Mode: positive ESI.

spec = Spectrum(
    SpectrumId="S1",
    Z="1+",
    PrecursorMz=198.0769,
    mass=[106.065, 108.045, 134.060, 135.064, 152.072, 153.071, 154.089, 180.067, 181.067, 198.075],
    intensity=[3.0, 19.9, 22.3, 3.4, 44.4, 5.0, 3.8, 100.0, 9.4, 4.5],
    annotation=["", "C6H6NO+", "C8H8NO+", "", "C8H10NO2+", "", "", "C9H10NO3+", "", "C9H12NO4+ precursor"]
)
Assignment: Likely formula C9H11NO4 ([M+H]+, ion C9H12NO4+). Estimated probability 0.96. tR 194 s.
Ranked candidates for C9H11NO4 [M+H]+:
  2-[2-formyl-5-(hydroxymethyl)pyrrol-1-yl]propanoic acid, CC(C(=O)O)n1c(C=O)ccc1CO (in silico) (0.07)
  alapyridaine, CC(C(=O)[O-])[n+]1cc(O)ccc1CO (0.04)
  not listed (0.89)

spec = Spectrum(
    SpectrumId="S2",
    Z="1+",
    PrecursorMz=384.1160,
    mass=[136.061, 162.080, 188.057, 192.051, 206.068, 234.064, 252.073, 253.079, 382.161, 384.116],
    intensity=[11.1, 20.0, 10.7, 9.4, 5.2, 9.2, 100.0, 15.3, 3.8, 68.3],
    annotation=["", "", "", "", "C8H8N5O2+", "C9H8N5O3+", "C9H10N5O4+", "", "", "C14H18N5O8+ precursor"]
)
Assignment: Neutral formula C14H17N5O8 ([M+H]+); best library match S-N6-succinyladenosine, SMILES O=C(O)CC(Nc1ncnc2c1ncn2C1OC(CO)C(O)C1O)C(=O)O. Class: Nucleosides, nucleotides, and analogues > Purine nucleosides. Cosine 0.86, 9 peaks. tR 174 s.

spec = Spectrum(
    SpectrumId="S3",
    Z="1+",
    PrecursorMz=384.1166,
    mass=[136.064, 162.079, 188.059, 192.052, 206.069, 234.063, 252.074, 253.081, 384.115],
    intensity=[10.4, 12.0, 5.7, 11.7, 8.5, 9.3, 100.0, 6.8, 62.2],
    annotation=["", "", "", "C7H6N5O2+", "", "C9H8N5O3+", "C9H10N5O4+", "", "C14H18N5O8+ precursor"]
)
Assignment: Formula C14H17N5O8, ion [M+H]+. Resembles S-N6-succinyladenosine (O=C(O)CC(Nc1ncnc2c1ncn2C1OC(CO)C(O)C1O)C(=O)O) but not peak for peak; possibly an isomer. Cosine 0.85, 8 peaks. tR 173 s.

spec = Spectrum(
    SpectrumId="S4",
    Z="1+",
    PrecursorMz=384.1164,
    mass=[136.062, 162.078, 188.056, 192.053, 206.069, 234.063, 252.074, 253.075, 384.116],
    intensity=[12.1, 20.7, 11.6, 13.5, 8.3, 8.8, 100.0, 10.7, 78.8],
    annotation=["", "C7H8N5+", "", "C7H6N5O2+", "C8H8N5O2+", "", "C9H10N5O4+", "", "C14H18N5O8+ precursor"]
)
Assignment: Putatively S-N6-succinyladenosine (C14H17N5O8, [M+H]+): OC(=O)C(CC(=O)O)Nc1ncnc2c1ncn2C1OC(CO)C(O)C1O. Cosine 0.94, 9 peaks. tR 178 s.

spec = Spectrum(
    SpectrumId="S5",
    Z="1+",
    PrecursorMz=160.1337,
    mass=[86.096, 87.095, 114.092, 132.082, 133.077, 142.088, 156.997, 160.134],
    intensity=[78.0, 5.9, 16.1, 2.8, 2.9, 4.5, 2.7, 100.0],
    annotation=["C5H12N+", "", "C6H12NO+", "", "", "", "", "C8H18NO2+ precursor"]
)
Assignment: Composition C8H18NO2+; not identified further. Likely class: Carboxylic acids and derivatives. Estimated probability 1.00. tR 218 s.

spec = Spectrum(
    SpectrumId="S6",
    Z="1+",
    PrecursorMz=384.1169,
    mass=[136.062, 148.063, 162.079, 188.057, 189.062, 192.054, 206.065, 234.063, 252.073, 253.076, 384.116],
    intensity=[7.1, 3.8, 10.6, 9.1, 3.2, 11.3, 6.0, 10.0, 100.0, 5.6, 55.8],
    annotation=["C5H6N5+ protonated adenine", "C6H6N5+", "", "", "", "", "C7H12NO6+", "C9H8N5O3+", "C9H10N5O4+", "", "C14H18N5O8+ precursor"]
)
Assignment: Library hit: S-N6-succinyladenosine; C14H17N5O8; [M+H]+; O=C(O)CC(Nc1ncnc2c1ncn2C1OC(CO)C(O)C1O)C(=O)O. Compound class: Nucleosides, nucleotides, and analogues > Purine nucleosides. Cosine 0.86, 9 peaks. tR 174 s.

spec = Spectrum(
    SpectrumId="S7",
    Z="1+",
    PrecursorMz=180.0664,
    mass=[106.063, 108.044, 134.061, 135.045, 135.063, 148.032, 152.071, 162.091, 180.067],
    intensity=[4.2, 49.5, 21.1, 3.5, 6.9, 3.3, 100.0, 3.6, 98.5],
    annotation=["", "C6H6NO+", "C8H8NO+", "", "", "", "C8H10NO2+", "", "C9H10NO3+ precursor"]
)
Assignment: Composition C9H10NO3+; not identified further. Estimated probability 1.00. tR 186 s.
Ranked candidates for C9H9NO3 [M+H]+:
  CC1C(=O)OCc2ccc(C=O)n21 (0.10)
  not listed (0.90)

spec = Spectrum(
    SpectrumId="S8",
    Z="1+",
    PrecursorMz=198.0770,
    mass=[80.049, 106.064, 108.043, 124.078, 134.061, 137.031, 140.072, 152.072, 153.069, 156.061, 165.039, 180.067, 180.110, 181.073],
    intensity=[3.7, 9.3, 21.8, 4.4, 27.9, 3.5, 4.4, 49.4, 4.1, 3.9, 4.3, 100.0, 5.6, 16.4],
    annotation=["", "C7H8N+", "C6H6NO+", "", "C8H8NO+", "", "", "C8H10NO2+", "", "", "", "C9H10NO3+", "", ""]
)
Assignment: Likely formula C9H11NO4 ([M+H]+, ion C9H12NO4+). Estimated probability 0.94. tR 192 s.
Ranked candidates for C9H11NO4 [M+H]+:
  2-[2-formyl-5-(hydroxymethyl)pyrrol-1-yl]propanoic acid, CC(C(=O)O)n1c(C=O)ccc1CO (in silico) (0.07)
  alapyridaine, CC(C(=O)[O-])[n+]1cc(O)ccc1CO (0.04)
  not listed (0.89)

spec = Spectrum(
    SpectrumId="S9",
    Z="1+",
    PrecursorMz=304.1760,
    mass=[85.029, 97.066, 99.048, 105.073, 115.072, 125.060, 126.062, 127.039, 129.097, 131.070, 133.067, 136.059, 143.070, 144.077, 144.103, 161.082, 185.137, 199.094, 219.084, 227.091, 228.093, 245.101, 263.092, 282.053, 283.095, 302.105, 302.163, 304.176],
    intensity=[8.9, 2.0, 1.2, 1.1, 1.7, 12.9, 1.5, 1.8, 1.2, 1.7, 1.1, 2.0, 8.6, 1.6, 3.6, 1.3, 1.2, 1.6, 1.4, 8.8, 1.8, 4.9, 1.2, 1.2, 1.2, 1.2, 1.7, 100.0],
    annotation=["C4H5O2+", "C6H9O+", "", "", "", "C7H9O2+", "", "C6H7O3+", "", "C6H11O3+", "", "", "C7H11O3+", "", "C7H14NO2+", "C7H13O4+", "", "", "", "C11H15O5+", "", "C11H17O6+", "", "", "", "", "", "C14H26NO6+ precursor"]
)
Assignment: Level 3: CAR 7:1;O2 | C14H25NO6 | [M+H]+. tR 189 s.

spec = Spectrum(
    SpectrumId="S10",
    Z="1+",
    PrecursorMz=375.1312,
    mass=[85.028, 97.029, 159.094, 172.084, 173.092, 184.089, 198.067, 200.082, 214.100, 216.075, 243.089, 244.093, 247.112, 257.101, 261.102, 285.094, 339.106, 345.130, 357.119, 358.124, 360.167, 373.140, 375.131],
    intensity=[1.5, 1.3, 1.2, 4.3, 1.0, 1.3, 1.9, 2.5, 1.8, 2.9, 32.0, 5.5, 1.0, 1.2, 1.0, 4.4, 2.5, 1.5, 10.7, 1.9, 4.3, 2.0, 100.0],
    annotation=["C4H5O2+", "C5H5O2+", "", "", "", "", "C11H8N3O+", "C11H10N3O+", "", "", "C12H11N4O2+", "", "", "", "", "", "", "", "C17H17N4O5+", "", "", "", "C17H19N4O6+ precursor"]
)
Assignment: Likely formula C17H18N4O6 ([M+H]+, ion C17H19N4O6+). Estimated probability 0.94. tR 235 s.
Ranked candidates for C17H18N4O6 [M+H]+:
  Cc1cc2nc3c(=O)[nH]c(=O)nc-3n(CC(O)C(O)C(=O)CO)c2cc1C (0.27)
  Cc1cc2nc3c(=O)[nH]c(=O)nc-3n(CC3OC(O)C(O)C3O)c2cc1C (0.06)
  not listed (0.67)

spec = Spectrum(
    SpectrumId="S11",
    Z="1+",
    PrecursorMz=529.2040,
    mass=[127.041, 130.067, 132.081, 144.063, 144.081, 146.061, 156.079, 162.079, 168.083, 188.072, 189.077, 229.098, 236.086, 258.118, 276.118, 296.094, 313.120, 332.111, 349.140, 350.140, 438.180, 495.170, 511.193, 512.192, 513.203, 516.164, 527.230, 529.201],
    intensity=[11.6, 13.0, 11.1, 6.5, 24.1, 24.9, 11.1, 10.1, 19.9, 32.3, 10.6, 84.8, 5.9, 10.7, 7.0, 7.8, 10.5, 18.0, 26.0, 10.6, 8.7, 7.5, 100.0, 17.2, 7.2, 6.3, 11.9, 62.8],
    annotation=["", "", "C9H10N+", "", "C10H10N+", "C9H8NO+", "", "", "", "C11H10NO2+", "", "C13H13N2O2+", "", "C8H20NO8+", "", "", "", "", "C17H21N2O6+", "", "C21H28NO9+", "", "C23H31N2O11+", "", "", "", "", "C23H33N2O12+ precursor"]
)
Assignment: Likely formula C23H32N2O12 ([M+H]+, ion C23H33N2O12+). Estimated probability 0.94. tR 183 s.
Ranked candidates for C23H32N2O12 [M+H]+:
  NC(Cc1c[nH]c2ccccc12)C(=O)OC1C(OC2(CO)OC(CO)C(O)C2O)OC(CO)C(O)C1O (0.12)
  not listed (0.88)

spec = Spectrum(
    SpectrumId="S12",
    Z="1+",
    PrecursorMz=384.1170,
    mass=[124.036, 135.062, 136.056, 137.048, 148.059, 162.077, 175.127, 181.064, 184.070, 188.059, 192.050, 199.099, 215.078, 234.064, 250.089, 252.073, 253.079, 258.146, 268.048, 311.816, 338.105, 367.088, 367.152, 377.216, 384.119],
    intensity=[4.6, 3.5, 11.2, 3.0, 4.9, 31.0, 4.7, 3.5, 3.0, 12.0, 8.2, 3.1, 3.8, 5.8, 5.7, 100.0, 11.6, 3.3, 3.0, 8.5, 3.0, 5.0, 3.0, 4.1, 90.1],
    annotation=["", "", "", "", "", "", "", "", "", "", "C6H10NO6+", "", "", "", "", "C9H10N5O4+", "", "", "", "", "", "", "", "", "C14H18N5O8+ precursor"]
)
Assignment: Level 3: C14H17N5O8 | [M+H]+ | S-N6-succinyladenosine or isomer | O=C(O)CC(Nc1ncnc2c1ncn2C1OC(CO)C(O)C1O)C(=O)O. Compound class: Nucleosides, nucleotides, and analogues > Purine nucleosides. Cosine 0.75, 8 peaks. tR 171 s.

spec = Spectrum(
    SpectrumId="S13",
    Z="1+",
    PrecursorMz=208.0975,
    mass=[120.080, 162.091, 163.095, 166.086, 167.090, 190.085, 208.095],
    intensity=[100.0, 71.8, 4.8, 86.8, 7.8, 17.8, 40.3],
    annotation=["C8H10N+ phenylalanine immonium", "C10H12NO+", "", "C9H12NO2+", "", "C11H12NO2+", "C11H14NO3+ precursor"]
)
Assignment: Neutral formula C11H13NO3 ([M+H]+); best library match N-acetylphenylalanine, SMILES CC(=O)NC(Cc1ccccc1)C(=O)O. Class: Carboxylic acids and derivatives. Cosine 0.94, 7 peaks. tR 241 s.

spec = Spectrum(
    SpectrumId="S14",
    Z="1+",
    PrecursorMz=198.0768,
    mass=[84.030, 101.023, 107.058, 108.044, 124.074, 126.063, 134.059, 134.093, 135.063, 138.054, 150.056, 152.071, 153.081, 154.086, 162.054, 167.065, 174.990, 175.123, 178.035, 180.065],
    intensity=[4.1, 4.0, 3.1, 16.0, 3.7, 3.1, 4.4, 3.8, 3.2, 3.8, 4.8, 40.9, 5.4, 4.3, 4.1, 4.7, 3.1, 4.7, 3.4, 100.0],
    annotation=["", "", "", "C6H6NO+", "", "", "C8H8NO+", "", "", "", "C8H8NO2+", "C8H10NO2+", "", "C8H12NO2+", "C9H8NO2+", "", "", "", "", "C9H10NO3+"]
)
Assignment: Likely formula C9H11NO4 ([M+H]+, ion C9H12NO4+). Estimated probability 0.92. tR 195 s.
Ranked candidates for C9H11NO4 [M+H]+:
  2-[2-formyl-5-(hydroxymethyl)pyrrol-1-yl]propanoic acid, CC(C(=O)O)n1c(C=O)ccc1CO (in silico) (0.07)
  alapyridaine, CC(C(=O)[O-])[n+]1cc(O)ccc1CO (0.04)
  not listed (0.89)

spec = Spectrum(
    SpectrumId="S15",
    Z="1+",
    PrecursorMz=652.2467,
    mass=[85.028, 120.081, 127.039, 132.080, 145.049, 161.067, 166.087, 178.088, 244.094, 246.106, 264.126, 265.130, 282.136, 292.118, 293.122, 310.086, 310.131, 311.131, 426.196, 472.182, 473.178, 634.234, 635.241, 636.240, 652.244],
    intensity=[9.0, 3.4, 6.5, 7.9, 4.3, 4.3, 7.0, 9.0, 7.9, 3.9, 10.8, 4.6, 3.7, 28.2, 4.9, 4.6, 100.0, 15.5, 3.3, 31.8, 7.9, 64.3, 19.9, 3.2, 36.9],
    annotation=["C4H5O2+", "", "C6H7O3+", "C9H10N+", "C6H9O4+", "", "C9H12NO2+", "", "", "", "", "", "", "C15H18NO5+", "", "C21H12NO2+", "C15H20NO6+", "", "", "C21H30NO11+", "C25H29O9+", "C27H40NO16+", "", "", "C27H42NO17+ precursor"]
)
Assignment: Likely formula C27H41NO17 ([M+H]+, ion C27H42NO17+). Estimated probability 0.95. tR 171 s.

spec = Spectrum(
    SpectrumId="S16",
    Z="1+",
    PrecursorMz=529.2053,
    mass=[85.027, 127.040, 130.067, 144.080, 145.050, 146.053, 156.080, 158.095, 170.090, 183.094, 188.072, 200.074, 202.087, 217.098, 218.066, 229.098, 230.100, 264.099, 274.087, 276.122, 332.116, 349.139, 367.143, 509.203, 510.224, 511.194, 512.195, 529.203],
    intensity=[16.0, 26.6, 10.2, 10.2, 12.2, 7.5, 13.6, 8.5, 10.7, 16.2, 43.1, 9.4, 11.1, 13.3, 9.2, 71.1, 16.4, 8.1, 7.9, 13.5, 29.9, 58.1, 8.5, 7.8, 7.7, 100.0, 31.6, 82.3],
    annotation=["C4H5O2+", "C6H7O3+", "", "C10H10N+", "C6H9O4+", "", "C11H10N+", "", "", "", "C11H10NO2+", "", "C12H12NO2+", "C12H13N2O2+", "C8H12NO6+", "C13H13N2O2+", "", "", "C18H12NO2+", "C15H18NO4+", "", "C17H21N2O6+", "", "", "", "C23H31N2O11+", "", "C23H33N2O12+ precursor"]
)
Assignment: Likely formula C23H32N2O12 ([M+H]+, ion C23H33N2O12+). Estimated probability 0.95. tR 185 s.
Ranked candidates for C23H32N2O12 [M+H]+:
  NC(Cc1c[nH]c2ccccc12)C(=O)OC1C(OC2(CO)OC(CO)C(O)C2O)OC(CO)C(O)C1O (0.12)
  not listed (0.88)

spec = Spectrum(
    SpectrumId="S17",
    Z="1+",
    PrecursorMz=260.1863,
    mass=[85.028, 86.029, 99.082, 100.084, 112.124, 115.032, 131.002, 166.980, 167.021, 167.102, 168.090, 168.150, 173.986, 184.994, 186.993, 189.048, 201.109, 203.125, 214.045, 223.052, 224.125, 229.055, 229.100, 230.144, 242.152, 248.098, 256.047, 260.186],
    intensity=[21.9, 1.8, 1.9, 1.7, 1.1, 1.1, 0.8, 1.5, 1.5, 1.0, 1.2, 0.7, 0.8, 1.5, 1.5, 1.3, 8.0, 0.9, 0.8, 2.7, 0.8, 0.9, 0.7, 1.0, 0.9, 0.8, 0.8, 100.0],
    annotation=["C4H5O2+", "", "C6H11O+", "", "", "", "", "", "", "", "", "", "", "", "", "", "", "", "", "", "", "", "", "", "", "", "", "C13H26NO4+ precursor"]
)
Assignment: Composition C13H26NO4+; not identified further. Estimated probability 0.99. tR 246 s.

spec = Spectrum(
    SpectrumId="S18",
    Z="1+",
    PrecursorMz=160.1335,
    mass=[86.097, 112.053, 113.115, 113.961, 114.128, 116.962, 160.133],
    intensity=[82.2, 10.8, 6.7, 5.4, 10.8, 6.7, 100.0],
    annotation=["C5H12N+", "", "", "", "C7H16N+", "", "C8H18NO2+ precursor"]
)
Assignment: Composition C8H18NO2+; not identified further. Estimated probability 0.99. tR 216 s.

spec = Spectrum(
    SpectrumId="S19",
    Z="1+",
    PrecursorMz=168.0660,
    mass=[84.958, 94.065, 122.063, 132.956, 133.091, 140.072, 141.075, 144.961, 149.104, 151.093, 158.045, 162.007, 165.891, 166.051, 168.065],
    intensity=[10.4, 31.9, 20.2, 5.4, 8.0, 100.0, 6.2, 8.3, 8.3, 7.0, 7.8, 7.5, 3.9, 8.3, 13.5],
    annotation=["", "C6H8N+", "", "", "", "C7H10NO2+", "", "", "", "", "", "", "", "", "C8H10NO3+ precursor"]
)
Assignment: Likely formula C8H9NO3 ([M+H]+, ion C8H10NO3+). Estimated probability 0.97. tR 228 s.

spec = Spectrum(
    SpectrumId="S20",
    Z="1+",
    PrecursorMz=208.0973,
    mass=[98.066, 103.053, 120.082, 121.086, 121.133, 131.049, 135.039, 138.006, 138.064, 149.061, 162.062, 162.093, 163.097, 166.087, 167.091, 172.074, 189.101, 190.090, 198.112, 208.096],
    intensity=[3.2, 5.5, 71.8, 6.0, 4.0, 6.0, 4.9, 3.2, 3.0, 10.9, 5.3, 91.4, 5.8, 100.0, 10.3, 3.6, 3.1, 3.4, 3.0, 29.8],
    annotation=["", "C8H7+", "C8H10N+ phenylalanine immonium", "", "", "C9H7O+", "", "", "", "C9H9O2+", "", "C10H12NO+", "", "C9H12NO2+", "", "", "", "", "", "C11H14NO3+ precursor"]
)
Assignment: [M+H]+ of N-acetylphenylalanine (C11H13NO3); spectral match. CC(=O)NC(Cc1ccccc1)C(=O)O. Belongs to Organic acids and derivatives / Carboxylic acids and derivatives. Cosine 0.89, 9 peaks. tR 243 s.

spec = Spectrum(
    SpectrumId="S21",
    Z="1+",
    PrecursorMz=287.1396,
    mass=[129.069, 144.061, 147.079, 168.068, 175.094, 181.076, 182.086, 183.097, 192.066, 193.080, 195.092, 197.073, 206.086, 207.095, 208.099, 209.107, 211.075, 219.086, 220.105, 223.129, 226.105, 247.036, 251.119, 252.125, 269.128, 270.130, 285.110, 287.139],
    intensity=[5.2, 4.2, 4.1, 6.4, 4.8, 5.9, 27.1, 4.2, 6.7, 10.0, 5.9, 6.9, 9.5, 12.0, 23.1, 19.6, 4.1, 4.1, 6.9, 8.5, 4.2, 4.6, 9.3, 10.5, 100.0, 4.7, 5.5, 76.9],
    annotation=["C10H9+", "", "", "", "", "C12H9N2+", "", "", "C10H10NO3+", "", "C13H11N2+", "C12H9N2O+", "", "", "", "C14H13N2+", "C14H11O2+", "", "", "", "", "", "C16H15N2O+", "", "C16H17N2O2+", "", "", "C16H19N2O3+ precursor"]
)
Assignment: Likely formula C16H18N2O3 ([M+H]+, ion C16H19N2O3+). Likely class: Harmala alkaloids. Estimated probability 0.94. tR 228 s.
Ranked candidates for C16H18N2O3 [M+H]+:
  5-(9H-pyrido[3,4-b]indol-1-yl)pentane-1,2,5-triol, OCC(O)CCC(O)c1nccc2c1[nH]c1ccccc12 (in silico) (0.07)
  CC(C(O)CO)C(O)c1nccc2c1[nH]c1ccccc12 (in silico) (0.05)
  OCC(O)C(O)CCc1nccc2c1[nH]c1ccccc12 (in silico) (0.03)
  not listed (0.85)

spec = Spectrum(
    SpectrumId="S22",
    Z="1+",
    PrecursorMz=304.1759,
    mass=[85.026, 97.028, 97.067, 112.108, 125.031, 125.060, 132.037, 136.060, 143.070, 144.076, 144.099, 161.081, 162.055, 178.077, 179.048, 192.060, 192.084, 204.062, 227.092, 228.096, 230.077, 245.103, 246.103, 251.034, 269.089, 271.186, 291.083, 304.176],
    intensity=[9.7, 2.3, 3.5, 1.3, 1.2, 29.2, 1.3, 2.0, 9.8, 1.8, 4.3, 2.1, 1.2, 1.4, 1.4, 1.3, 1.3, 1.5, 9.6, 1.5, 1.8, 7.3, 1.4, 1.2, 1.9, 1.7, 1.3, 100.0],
    annotation=["", "C5H5O2+", "", "", "", "C7H9O2+", "", "C4H10NO4+", "C7H11O3+", "", "", "C7H13O4+", "C9H8NO2+", "", "", "", "", "", "C11H15O5+", "", "", "C11H17O6+", "", "", "", "", "", "C14H26NO6+ precursor"]
)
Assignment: Composition C14H26NO6+; not identified further. Likely class: Fatty Acyls. Estimated probability 1.00. tR 190 s.

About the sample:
Sample origin: Mus musculus
Mass spectrometer: Bruker impact HD (Q-TOF)
Preparation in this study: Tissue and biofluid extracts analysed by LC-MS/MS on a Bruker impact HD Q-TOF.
Time: embryonic day 17.5
Treatment: poly(I:C) (maternal immune stimulation)
Material: maternal liver
Project: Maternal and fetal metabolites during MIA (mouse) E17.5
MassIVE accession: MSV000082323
